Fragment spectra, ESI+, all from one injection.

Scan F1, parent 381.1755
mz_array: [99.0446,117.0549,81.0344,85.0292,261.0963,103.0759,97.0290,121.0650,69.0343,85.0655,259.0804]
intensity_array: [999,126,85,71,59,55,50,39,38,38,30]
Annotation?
Likely formula C16H28O10 ([M+H]+, ion C16H29O10+). Class: Saccharolipids. Estimated probability 0.97. Collision energy 27.5.
Peak assignments: 261.0963: C11H17O7+; 117.0549: C5H9O3+; 103.0759: C5H11O2+; 99.0446: C5H7O2+; 97.0290: C5H5O2+; 85.0292: C4H5O2+; 81.0344: C5H5O+

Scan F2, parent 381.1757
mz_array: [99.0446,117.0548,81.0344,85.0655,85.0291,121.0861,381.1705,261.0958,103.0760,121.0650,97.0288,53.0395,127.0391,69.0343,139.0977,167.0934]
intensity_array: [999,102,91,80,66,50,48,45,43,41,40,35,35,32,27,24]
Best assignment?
Likely formula C16H28O10 ([M+H]+, ion C16H29O10+). Class: Saccharolipids. Estimated probability 0.98. Collision energy 27.5.
Peak assignments: 121.0861: C5H13O3+; 121.0650: C8H9O+; 117.0548: C5H9O3+; 103.0760: C5H11O2+; 99.0446: C5H7O2+; 97.0288: C5H5O2+; 85.0655: C5H9O+; 85.0291: C4H5O2+; 81.0344: C5H5O+

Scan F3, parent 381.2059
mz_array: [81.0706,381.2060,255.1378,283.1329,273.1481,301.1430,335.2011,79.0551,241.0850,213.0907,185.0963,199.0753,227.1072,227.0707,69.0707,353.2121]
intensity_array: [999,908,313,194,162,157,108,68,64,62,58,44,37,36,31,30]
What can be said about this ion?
Ion formula C24H29O4+; adduct and structure open. Estimated probability 0.94. Collision energy 27.5.
Peak assignments: 381.2060: C24H29O4+ precursor; 335.2011: C23H27O2+; 301.1430: C18H21O4+; 283.1329: C18H19O3+; 273.1481: C17H21O3+; 255.1378: C17H19O2+; 213.0907: C14H13O2+; 199.0753: C13H11O2+; 185.0963: C13H13O+; 81.0706: C6H9+; 79.0551: C6H7+

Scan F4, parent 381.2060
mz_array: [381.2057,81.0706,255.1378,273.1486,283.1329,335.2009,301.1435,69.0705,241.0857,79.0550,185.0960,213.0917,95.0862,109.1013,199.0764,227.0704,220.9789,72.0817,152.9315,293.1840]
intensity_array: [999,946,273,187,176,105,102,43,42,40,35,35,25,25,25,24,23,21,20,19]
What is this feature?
Ion formula C24H29O4+; adduct and structure open. Estimated probability 0.94. Collision energy 27.5.
Peak assignments: 381.2057: C24H29O4+ precursor; 335.2009: C23H27O2+; 301.1435: C18H21O4+; 283.1329: C18H19O3+; 273.1486: C17H21O3+; 255.1378: C17H19O2+; 241.0857: C15H13O3+; 81.0706: C6H9+; 79.0550: C6H7+; 69.0705: C5H9+

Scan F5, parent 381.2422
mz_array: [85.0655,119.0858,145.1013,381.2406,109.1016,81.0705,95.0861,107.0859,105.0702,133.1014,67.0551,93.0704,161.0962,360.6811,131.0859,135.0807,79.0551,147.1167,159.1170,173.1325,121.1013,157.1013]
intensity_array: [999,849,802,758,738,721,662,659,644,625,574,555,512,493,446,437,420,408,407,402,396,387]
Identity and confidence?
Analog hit: FA 18:3;O | [M+H-H2O]+ | delta +104.0262 | +C7H4O. Ion formula C25H33O3+. The formula is firmer than the structure. Collision energy 27.5.
Peak assignments: 381.2406: C25H33O3+ precursor; 161.0962: C11H13O+; 159.1170: C12H15+; 157.1013: C12H13+; 147.1167: C11H15+; 145.1013: C11H13+; 133.1014: C10H13+; 131.0859: C10H11+; 121.1013: C9H13+; 119.0858: C9H11+; 109.1016: C8H13+; 107.0859: C8H11+; 105.0702: C8H9+; 95.0861: C7H11+; 93.0704: C7H9+; 85.0655: C5H9O+; 81.0705: C6H9+; 79.0551: C6H7+; 67.0551: C5H7+

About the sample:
Organism listed for the study: Coptis chinensis
Acquired on: Q Exactive
Data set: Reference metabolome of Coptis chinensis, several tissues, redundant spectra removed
